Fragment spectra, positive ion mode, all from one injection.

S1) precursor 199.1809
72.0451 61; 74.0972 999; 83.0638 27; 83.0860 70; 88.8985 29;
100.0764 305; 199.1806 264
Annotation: Likely formula C11H22N2O ([M+H]+, ion C11H23N2O+). Class: Organic carbonic acids and derivatives. (p = 0.96). Elutes at 12.7 min.
Candidates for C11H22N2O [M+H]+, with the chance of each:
3-cyclohexyl-1,1-diethylurea, CCN(CC)C(=O)NC1CCCCC1 (0.20)
something else (0.80)
Assigned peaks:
72.0451: C3H6NO+ (C8H17N lost)
74.0972: C4H12N+ (C7H11NO lost)
83.0860: C6H11+ (C5H12N2O lost)
100.0764: C5H10NO+ (C6H13N lost)
199.1806: C11H23N2O+ precursor

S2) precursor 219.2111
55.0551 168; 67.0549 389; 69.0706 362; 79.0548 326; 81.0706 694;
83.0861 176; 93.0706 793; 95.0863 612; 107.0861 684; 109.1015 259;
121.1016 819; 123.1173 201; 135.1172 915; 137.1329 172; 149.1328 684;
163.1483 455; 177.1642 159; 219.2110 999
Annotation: The ion is C16H27+. (p = 1.00). Elutes at 12.5 min.
Assigned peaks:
55.0551: C4H7+ (C12H20 lost)
67.0549: C5H7+ (C11H20 lost)
69.0706: C5H9+ (C11H18 lost)
79.0548: C6H7+ (C10H20 lost)
81.0706: C6H9+ (C10H18 lost)
83.0861: C6H11+ (C10H16 lost)
93.0706: C7H9+ (C9H18 lost)
95.0863: C7H11+ (C9H16 lost)
107.0861: C8H11+ (C8H16 lost)
109.1015: C8H13+ (C8H14 lost)
121.1016: C9H13+ (C7H14 lost)
123.1173: C9H15+ (C7H12 lost)
135.1172: C10H15+ (C6H12 lost)
137.1329: C10H17+ (C6H10 lost)
149.1328: C11H17+ (C5H10 lost)
163.1483: C12H19+ (C4H8 lost)
177.1642: C13H21+ (C3H6 lost)
219.2110: C16H27+ precursor

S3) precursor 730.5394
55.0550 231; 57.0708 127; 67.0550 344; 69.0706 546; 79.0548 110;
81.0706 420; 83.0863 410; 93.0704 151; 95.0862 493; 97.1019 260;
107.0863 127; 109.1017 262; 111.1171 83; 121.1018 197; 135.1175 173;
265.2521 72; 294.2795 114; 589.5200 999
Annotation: Level 3: PE 35:2 | C40H76NO8P | [M+H]+. Elutes at 12.5 min.
Assigned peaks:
55.0550: C4H7+
57.0708: C4H9+
67.0550: C5H7+
69.0706: C5H9+
79.0548: C6H7+
81.0706: C6H9+
83.0863: C6H11+
93.0704: C7H9+
95.0862: C7H11+
97.1019: C7H13+
107.0863: C8H11+
109.1017: C8H13+
111.1171: C8H15+
121.1018: C9H13+
135.1175: C10H15+

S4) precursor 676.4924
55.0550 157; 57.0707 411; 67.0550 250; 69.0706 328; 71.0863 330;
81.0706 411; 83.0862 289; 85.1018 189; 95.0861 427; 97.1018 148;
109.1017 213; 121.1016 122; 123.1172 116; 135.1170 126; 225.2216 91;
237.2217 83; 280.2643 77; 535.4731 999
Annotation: Lipid: PE 31:1 (C36H70NO8P, [M+H]+). Elutes at 12.8 min.
Assigned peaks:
55.0550: C4H7+
57.0707: C4H9+
67.0550: C5H7+
69.0706: C5H9+
71.0863: C5H11+
81.0706: C6H9+
83.0862: C6H11+
85.1018: C6H13+
95.0861: C7H11+
97.1018: C7H13+
109.1017: C8H13+
121.1016: C9H13+
123.1172: C9H15+
135.1170: C10H15+
225.2216: C15H29O+
237.2217: C16H29O+
280.2643: C18H34NO+

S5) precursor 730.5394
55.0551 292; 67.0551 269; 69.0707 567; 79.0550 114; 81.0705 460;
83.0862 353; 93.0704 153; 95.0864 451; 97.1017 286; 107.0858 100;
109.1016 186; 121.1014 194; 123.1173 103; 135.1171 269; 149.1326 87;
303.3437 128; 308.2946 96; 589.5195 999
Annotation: phosphatidylethanolamine; PE 35:2; C40H76NO8P; [M+H]+. Elutes at 12.4 min.
Assigned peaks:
55.0551: C4H7+
67.0551: C5H7+
69.0707: C5H9+
79.0550: C6H7+
81.0705: C6H9+
83.0862: C6H11+
93.0704: C7H9+
95.0864: C7H11+
97.1017: C7H13+
107.0858: C8H11+
109.1016: C8H13+
121.1014: C9H13+
123.1173: C9H15+
135.1171: C10H15+
149.1326: C11H17+

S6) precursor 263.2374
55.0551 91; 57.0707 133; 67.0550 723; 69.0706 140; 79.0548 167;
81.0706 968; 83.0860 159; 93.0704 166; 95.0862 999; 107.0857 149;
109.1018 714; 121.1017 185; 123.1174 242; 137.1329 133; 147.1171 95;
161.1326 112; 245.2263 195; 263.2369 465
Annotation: The ion is C18H31O+. Class: Fatty Acyls. (p = 1.00). Elutes at 12.2 min.
Assigned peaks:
55.0551: C4H7+
57.0707: C4H9+
67.0550: C5H7+ (C13H24O lost)
69.0706: C5H9+ (C13H22O lost)
79.0548: C6H7+ (C12H24O lost)
81.0706: C6H9+ (C12H22O lost)
83.0860: C6H11+ (C12H20O lost)
93.0704: C7H9+ (C11H22O lost)
95.0862: C7H11+ (C11H20O lost)
107.0857: C8H11+ (C10H20O lost)
109.1018: C8H13+ (C10H18O lost)
121.1017: C9H13+ (C9H18O lost)
123.1174: C9H15+ (C9H16O lost)
137.1329: C10H17+ (C8H14O lost)
147.1171: C11H15+ (C7H16O lost)
161.1326: C12H17+ (C6H14O lost)
263.2369: C18H31O+ precursor

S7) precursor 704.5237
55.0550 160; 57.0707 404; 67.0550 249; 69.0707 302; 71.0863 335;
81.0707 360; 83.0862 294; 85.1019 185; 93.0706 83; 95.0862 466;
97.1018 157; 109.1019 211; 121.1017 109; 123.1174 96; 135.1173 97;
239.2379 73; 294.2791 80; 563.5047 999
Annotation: Lipid: PE 33:1 (C38H74NO8P, [M+H]+). Elutes at 12.6 min.
Assigned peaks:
55.0550: C4H7+
57.0707: C4H9+
67.0550: C5H7+
69.0707: C5H9+
71.0863: C5H11+
81.0707: C6H9+
83.0862: C6H11+
85.1019: C6H13+
93.0706: C7H9+
95.0862: C7H11+
97.1018: C7H13+
109.1019: C8H13+
121.1017: C9H13+
123.1174: C9H15+
135.1173: C10H15+
239.2379: C16H31O+
563.5047: C36H67O4+ (C2H8NO4P lost)

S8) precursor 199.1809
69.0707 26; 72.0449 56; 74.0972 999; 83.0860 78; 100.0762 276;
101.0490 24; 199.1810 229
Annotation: Likely formula C11H22N2O ([M+H]+, ion C11H23N2O+). Class: Organic carbonic acids and derivatives. (p = 0.96). Elutes at 12.8 min.
Candidates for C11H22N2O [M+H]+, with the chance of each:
3-cyclohexyl-1,1-diethylurea, CCN(CC)C(=O)NC1CCCCC1 (0.20)
something else (0.80)
Assigned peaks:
72.0449: C3H6NO+ (C8H17N lost)
74.0972: C4H12N+ (C7H11NO lost)
83.0860: C6H11+ (C5H12N2O lost)
100.0762: C5H10NO+ (C6H13N lost)
199.1810: C11H23N2O+ precursor

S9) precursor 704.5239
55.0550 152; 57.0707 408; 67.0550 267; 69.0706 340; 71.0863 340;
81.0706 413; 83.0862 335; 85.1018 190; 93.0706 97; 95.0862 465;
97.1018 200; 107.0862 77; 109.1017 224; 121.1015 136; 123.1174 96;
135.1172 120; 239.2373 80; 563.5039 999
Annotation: Lipid: PE 33:1 (C38H74NO8P, [M+H]+). Elutes at 12.6 min.
Assigned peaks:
55.0550: C4H7+
57.0707: C4H9+
67.0550: C5H7+
69.0706: C5H9+
71.0863: C5H11+
81.0706: C6H9+
83.0862: C6H11+
85.1018: C6H13+
93.0706: C7H9+
95.0862: C7H11+
97.1018: C7H13+
107.0862: C8H11+
109.1017: C8H13+
121.1015: C9H13+
123.1174: C9H15+
135.1172: C10H15+
239.2373: C16H31O+

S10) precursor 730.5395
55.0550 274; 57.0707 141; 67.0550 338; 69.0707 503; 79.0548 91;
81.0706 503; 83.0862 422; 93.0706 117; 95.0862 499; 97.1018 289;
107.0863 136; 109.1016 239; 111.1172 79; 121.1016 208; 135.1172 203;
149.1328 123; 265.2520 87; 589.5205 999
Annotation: Lipid: PE 35:2 (C40H76NO8P, [M+H]+). Elutes at 12.9 min.
Assigned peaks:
55.0550: C4H7+
57.0707: C4H9+
67.0550: C5H7+
69.0707: C5H9+
79.0548: C6H7+
81.0706: C6H9+
83.0862: C6H11+
93.0706: C7H9+
95.0862: C7H11+
97.1018: C7H13+
107.0863: C8H11+
109.1016: C8H13+
111.1172: C8H15+
121.1016: C9H13+
135.1172: C10H15+
149.1328: C11H17+
589.5205: C38H69O4+ (C2H8NO4P lost)

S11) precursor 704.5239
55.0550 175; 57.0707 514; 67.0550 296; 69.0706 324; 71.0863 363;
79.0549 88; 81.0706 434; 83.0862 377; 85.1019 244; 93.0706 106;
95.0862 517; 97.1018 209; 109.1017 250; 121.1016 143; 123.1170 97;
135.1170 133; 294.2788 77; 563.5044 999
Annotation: Level 3: PE 33:1 | C38H74NO8P | [M+H]+. Elutes at 12.5 min.
Assigned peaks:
55.0550: C4H7+
57.0707: C4H9+
67.0550: C5H7+
69.0706: C5H9+
71.0863: C5H11+
79.0549: C6H7+
81.0706: C6H9+
83.0862: C6H11+
85.1019: C6H13+
93.0706: C7H9+
95.0862: C7H11+
97.1018: C7H13+
109.1017: C8H13+
121.1016: C9H13+
123.1170: C9H15+
135.1170: C10H15+

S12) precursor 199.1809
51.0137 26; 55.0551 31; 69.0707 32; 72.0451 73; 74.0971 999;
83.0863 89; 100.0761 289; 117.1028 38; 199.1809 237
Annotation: Likely formula C11H22N2O ([M+H]+, ion C11H23N2O+). Class: Organic carbonic acids and derivatives. (p = 0.96). Elutes at 12.5 min.
Candidates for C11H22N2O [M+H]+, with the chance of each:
3-cyclohexyl-1,1-diethylurea, CCN(CC)C(=O)NC1CCCCC1 (0.20)
something else (0.80)
Assigned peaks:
72.0451: C3H6NO+ (C8H17N lost)
74.0971: C4H12N+ (C7H11NO lost)
83.0863: C6H11+ (C5H12N2O lost)
100.0761: C5H10NO+ (C6H13N lost)
199.1809: C11H23N2O+ precursor

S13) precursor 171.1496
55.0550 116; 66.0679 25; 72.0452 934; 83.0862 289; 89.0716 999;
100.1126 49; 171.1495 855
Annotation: Likely formula C9H18N2O ([M+H]+, ion C9H19N2O+). (p = 0.90). Elutes at 12.7 min.
Candidates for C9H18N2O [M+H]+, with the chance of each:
3-Cyclohexyl-1,1-dimethylurea, CN(C)C(=O)NC1CCCCC1 (0.28)
something else (0.72)
Assigned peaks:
55.0550: C4H7+ (C5H12N2O lost)
72.0452: C3H6NO+ (C6H13N lost)
83.0862: C6H11+ (C3H8N2O lost)
89.0716: C3H9N2O+ (C6H10 lost)
100.1126: C6H14N+ (C3H5NO lost)
171.1495: C9H19N2O+ precursor

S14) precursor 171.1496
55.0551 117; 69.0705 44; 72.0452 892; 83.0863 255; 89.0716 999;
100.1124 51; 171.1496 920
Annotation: Likely formula C9H18N2O ([M+H]+, ion C9H19N2O+). (p = 0.90). Elutes at 12.8 min.
Candidates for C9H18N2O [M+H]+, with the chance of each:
3-Cyclohexyl-1,1-dimethylurea, CN(C)C(=O)NC1CCCCC1 (0.28)
something else (0.72)
Assigned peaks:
55.0551: C4H7+ (C5H12N2O lost)
69.0705: C5H9+ (C4H10N2O lost)
72.0452: C3H6NO+ (C6H13N lost)
83.0863: C6H11+ (C3H8N2O lost)
89.0716: C3H9N2O+ (C6H10 lost)
100.1124: C6H14N+ (C3H5NO lost)
171.1496: C9H19N2O+ precursor

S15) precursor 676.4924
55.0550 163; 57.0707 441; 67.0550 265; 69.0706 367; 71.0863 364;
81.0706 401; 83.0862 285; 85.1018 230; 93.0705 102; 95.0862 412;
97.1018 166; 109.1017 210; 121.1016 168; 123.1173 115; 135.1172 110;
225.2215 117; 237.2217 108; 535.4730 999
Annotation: phosphatidylethanolamine; PE 31:1; C36H70NO8P; [M+H]+. Sum composition; the individual chains are not resolved. Elutes at 12.5 min.
Assigned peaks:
55.0550: C4H7+
57.0707: C4H9+
67.0550: C5H7+
69.0706: C5H9+
71.0863: C5H11+
81.0706: C6H9+
83.0862: C6H11+
85.1018: C6H13+
93.0705: C7H9+
95.0862: C7H11+
97.1018: C7H13+
109.1017: C8H13+
121.1016: C9H13+
123.1173: C9H15+
135.1172: C10H15+
225.2215: C15H29O+
237.2217: C16H29O+

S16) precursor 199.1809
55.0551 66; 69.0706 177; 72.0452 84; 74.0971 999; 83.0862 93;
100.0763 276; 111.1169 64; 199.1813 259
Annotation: Likely formula C11H22N2O ([M+H]+, ion C11H23N2O+). Class: Organic carbonic acids and derivatives. (p = 0.96). Elutes at 12.3 min.
Candidates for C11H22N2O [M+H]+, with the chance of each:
3-cyclohexyl-1,1-diethylurea, CCN(CC)C(=O)NC1CCCCC1 (0.20)
something else (0.80)
Assigned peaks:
55.0551: C4H7+ (C7H16N2O lost)
69.0706: C5H9+ (C6H14N2O lost)
72.0452: C3H6NO+ (C8H17N lost)
74.0971: C4H12N+ (C7H11NO lost)
83.0862: C6H11+ (C5H12N2O lost)
100.0763: C5H10NO+ (C6H13N lost)
111.1169: C8H15+ (C3H8N2O lost)
199.1813: C11H23N2O+ precursor

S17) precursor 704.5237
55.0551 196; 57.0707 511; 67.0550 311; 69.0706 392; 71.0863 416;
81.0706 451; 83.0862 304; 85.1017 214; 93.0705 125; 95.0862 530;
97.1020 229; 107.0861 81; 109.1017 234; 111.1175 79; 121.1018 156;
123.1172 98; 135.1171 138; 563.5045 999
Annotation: phosphatidylethanolamine; PE 33:1; C38H74NO8P; [M+H]+. Elutes at 12.4 min.
Assigned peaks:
55.0551: C4H7+
57.0707: C4H9+
67.0550: C5H7+
69.0706: C5H9+
71.0863: C5H11+
81.0706: C6H9+
83.0862: C6H11+
85.1017: C6H13+
93.0705: C7H9+
95.0862: C7H11+
97.1020: C7H13+
107.0861: C8H11+
109.1017: C8H13+
111.1175: C8H15+
121.1018: C9H13+
123.1172: C9H15+
135.1171: C10H15+

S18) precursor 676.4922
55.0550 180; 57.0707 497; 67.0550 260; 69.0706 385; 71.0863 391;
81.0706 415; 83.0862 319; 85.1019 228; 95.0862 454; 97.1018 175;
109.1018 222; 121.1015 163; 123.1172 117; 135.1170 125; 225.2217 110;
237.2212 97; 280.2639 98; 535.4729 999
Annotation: [M+H]+ of PE 31:1, C36H70NO8P (rule-based lipid annotation). Elutes at 12.7 min.
Assigned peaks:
55.0550: C4H7+
57.0707: C4H9+
67.0550: C5H7+
69.0706: C5H9+
71.0863: C5H11+
81.0706: C6H9+
83.0862: C6H11+
85.1019: C6H13+
95.0862: C7H11+
97.1018: C7H13+
109.1018: C8H13+
121.1015: C9H13+
123.1172: C9H15+
135.1170: C10H15+
225.2217: C15H29O+

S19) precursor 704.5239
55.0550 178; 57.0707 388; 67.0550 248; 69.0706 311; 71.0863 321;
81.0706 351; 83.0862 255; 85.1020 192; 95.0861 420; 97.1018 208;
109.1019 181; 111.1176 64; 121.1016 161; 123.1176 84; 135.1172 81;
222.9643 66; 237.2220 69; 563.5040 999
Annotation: Fragments are those of a phosphatidylethanolamine. Mass fits PE 33:1, C38H74NO8P, as [M+H]+. Only the total of carbons and double bonds is known. Elutes at 12.2 min.
Assigned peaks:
55.0550: C4H7+
57.0707: C4H9+
67.0550: C5H7+
69.0706: C5H9+
71.0863: C5H11+
81.0706: C6H9+
83.0862: C6H11+
85.1020: C6H13+
95.0861: C7H11+
97.1018: C7H13+
109.1019: C8H13+
111.1176: C8H15+
121.1016: C9H13+
123.1176: C9H15+
135.1172: C10H15+
222.9643: C5H4O8P+
237.2220: C16H29O+

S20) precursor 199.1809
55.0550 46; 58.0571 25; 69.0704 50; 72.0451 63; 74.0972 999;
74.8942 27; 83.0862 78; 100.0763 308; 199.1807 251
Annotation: Likely formula C11H22N2O ([M+H]+, ion C11H23N2O+). Class: Organic carbonic acids and derivatives. (p = 0.96). Elutes at 12.3 min.
Candidates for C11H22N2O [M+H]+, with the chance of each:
3-cyclohexyl-1,1-diethylurea, CCN(CC)C(=O)NC1CCCCC1 (0.20)
something else (0.80)
Assigned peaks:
55.0550: C4H7+ (C7H16N2O lost)
69.0704: C5H9+ (C6H14N2O lost)
72.0451: C3H6NO+ (C8H17N lost)
74.0972: C4H12N+ (C7H11NO lost)
83.0862: C6H11+ (C5H12N2O lost)
100.0763: C5H10NO+ (C6H13N lost)
199.1807: C11H23N2O+ precursor

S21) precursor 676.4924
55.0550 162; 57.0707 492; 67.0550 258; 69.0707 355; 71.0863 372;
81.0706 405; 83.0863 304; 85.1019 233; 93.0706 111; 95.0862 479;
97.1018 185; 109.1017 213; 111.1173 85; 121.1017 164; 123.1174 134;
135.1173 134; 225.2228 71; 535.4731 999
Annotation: PE 31:1, C36H70NO8P, [M+H]+; phosphatidylethanolamine by its class-specific fragments. Elutes at 12.9 min.
Assigned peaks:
55.0550: C4H7+
57.0707: C4H9+
67.0550: C5H7+
69.0707: C5H9+
71.0863: C5H11+
81.0706: C6H9+
83.0863: C6H11+
85.1019: C6H13+
93.0706: C7H9+
95.0862: C7H11+
97.1018: C7H13+
109.1017: C8H13+
111.1173: C8H15+
121.1017: C9H13+
123.1174: C9H15+
135.1173: C10H15+
225.2228: C15H29O+

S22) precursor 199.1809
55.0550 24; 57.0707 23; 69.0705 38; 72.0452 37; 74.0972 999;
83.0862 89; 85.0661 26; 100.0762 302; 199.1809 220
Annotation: Likely formula C11H22N2O ([M+H]+, ion C11H23N2O+). Class: Organic carbonic acids and derivatives. (p = 0.96). Elutes at 12.6 min.
Candidates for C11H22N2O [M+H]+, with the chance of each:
3-cyclohexyl-1,1-diethylurea, CCN(CC)C(=O)NC1CCCCC1 (0.20)
something else (0.80)
Assigned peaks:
74.0972: C4H12N+ (C7H11NO lost)
83.0862: C6H11+ (C5H12N2O lost)
100.0762: C5H10NO+ (C6H13N lost)
199.1809: C11H23N2O+ precursor

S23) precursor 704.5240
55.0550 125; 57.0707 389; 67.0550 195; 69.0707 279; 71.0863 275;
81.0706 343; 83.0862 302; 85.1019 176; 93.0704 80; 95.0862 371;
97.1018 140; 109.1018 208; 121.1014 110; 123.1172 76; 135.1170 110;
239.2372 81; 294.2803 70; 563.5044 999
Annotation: Fragments are those of a phosphatidylethanolamine. Mass fits PE 33:1, C38H74NO8P, as [M+H]+. Elutes at 12.8 min.
Assigned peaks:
55.0550: C4H7+
57.0707: C4H9+
67.0550: C5H7+
69.0707: C5H9+
71.0863: C5H11+
81.0706: C6H9+
83.0862: C6H11+
85.1019: C6H13+
93.0704: C7H9+
95.0862: C7H11+
97.1018: C7H13+
109.1018: C8H13+
121.1014: C9H13+
123.1172: C9H15+
135.1170: C10H15+
239.2372: C16H31O+
294.2803: C19H36NO+

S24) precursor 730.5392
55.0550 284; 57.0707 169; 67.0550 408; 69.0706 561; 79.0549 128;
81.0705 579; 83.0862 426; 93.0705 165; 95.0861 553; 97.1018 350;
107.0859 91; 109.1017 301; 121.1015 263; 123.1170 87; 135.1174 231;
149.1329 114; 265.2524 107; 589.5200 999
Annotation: Level 3: PE 35:2 | C40H76NO8P | [M+H]+. Elutes at 12.8 min.
Assigned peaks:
55.0550: C4H7+
57.0707: C4H9+
67.0550: C5H7+
69.0706: C5H9+
79.0549: C6H7+
81.0705: C6H9+
83.0862: C6H11+
93.0705: C7H9+
95.0861: C7H11+
97.1018: C7H13+
107.0859: C8H11+
109.1017: C8H13+
121.1015: C9H13+
123.1170: C9H15+
135.1174: C10H15+
149.1329: C11H17+

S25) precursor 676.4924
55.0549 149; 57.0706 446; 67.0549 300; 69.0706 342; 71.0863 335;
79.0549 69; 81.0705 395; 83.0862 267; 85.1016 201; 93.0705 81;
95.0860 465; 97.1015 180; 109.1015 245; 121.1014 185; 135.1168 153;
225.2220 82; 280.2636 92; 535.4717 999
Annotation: Fragments are those of a phosphatidylethanolamine. Mass fits PE 31:1, C36H70NO8P, as [M+H]+. Elutes at 12.4 min.
Assigned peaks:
55.0549: C4H7+
57.0706: C4H9+
67.0549: C5H7+
69.0706: C5H9+
71.0863: C5H11+
79.0549: C6H7+
81.0705: C6H9+
83.0862: C6H11+
85.1016: C6H13+
93.0705: C7H9+
95.0860: C7H11+
97.1015: C7H13+
109.1015: C8H13+
121.1014: C9H13+
135.1168: C10H15+
225.2220: C15H29O+

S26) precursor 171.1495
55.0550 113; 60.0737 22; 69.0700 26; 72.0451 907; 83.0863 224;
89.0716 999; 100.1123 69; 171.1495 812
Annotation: Likely formula C9H18N2O ([M+H]+, ion C9H19N2O+). (p = 0.90). Elutes at 12.4 min.
Candidates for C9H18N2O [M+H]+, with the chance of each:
3-Cyclohexyl-1,1-dimethylurea, CN(C)C(=O)NC1CCCCC1 (0.28)
something else (0.72)
Assigned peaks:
55.0550: C4H7+ (C5H12N2O lost)
72.0451: C3H6NO+ (C6H13N lost)
83.0863: C6H11+ (C3H8N2O lost)
89.0716: C3H9N2O+ (C6H10 lost)
100.1123: C6H14N+ (C3H5NO lost)
171.1495: C9H19N2O+ precursor

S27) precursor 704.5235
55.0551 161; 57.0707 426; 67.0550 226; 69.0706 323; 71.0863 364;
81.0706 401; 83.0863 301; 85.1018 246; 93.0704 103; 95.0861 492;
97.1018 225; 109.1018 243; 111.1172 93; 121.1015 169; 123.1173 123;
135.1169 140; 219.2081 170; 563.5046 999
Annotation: Lipid: PE 33:1 (C38H74NO8P, [M+H]+). Elutes at 12.3 min.
Assigned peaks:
55.0551: C4H7+
57.0707: C4H9+
67.0550: C5H7+
69.0706: C5H9+
71.0863: C5H11+
81.0706: C6H9+
83.0863: C6H11+
85.1018: C6H13+
93.0704: C7H9+
95.0861: C7H11+
97.1018: C7H13+
109.1018: C8H13+
111.1172: C8H15+
121.1015: C9H13+
123.1173: C9H15+
135.1169: C10H15+
563.5046: C36H67O4+ (C2H8NO4P lost)

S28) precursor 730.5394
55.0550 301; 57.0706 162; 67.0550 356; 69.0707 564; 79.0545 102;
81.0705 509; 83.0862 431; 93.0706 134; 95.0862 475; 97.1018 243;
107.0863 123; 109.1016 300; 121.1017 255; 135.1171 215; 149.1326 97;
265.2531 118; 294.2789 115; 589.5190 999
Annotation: Lipid: PE 35:2 (C40H76NO8P, [M+H]+). Elutes at 12.7 min.
Assigned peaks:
55.0550: C4H7+
57.0706: C4H9+
67.0550: C5H7+
69.0707: C5H9+
79.0545: C6H7+
81.0705: C6H9+
83.0862: C6H11+
93.0706: C7H9+
95.0862: C7H11+
97.1018: C7H13+
107.0863: C8H11+
109.1016: C8H13+
121.1017: C9H13+
135.1171: C10H15+
149.1326: C11H17+
265.2531: C18H33O+

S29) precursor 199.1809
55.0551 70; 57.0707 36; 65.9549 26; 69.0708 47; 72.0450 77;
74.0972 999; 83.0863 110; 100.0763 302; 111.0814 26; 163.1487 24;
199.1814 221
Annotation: Likely formula C11H22N2O ([M+H]+, ion C11H23N2O+). Class: Organic carbonic acids and derivatives. (p = 0.96). Elutes at 12.4 min.
Candidates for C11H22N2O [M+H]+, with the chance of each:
3-cyclohexyl-1,1-diethylurea, CCN(CC)C(=O)NC1CCCCC1 (0.20)
something else (0.80)
Assigned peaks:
55.0551: C4H7+ (C7H16N2O lost)
69.0708: C5H9+ (C6H14N2O lost)
72.0450: C3H6NO+ (C8H17N lost)
74.0972: C4H12N+ (C7H11NO lost)
83.0863: C6H11+ (C5H12N2O lost)
100.0763: C5H10NO+ (C6H13N lost)
199.1814: C11H23N2O+ precursor

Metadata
Sample origin: Synechococcus elongatus
Mass spectrometer: Q Exactive HF
Study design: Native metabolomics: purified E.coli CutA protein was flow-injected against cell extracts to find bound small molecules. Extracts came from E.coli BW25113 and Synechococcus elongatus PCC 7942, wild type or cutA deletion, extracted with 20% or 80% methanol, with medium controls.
Preparation in this study: Cell pellets from exponentially growing cultures extracted with 20% or 80% MeOH; CutA protein flow-injected with extract; Q Exactive HF.
Treatment: CutA protein flow injection
Genotype: wild type
Extract: 80% methanol
Title: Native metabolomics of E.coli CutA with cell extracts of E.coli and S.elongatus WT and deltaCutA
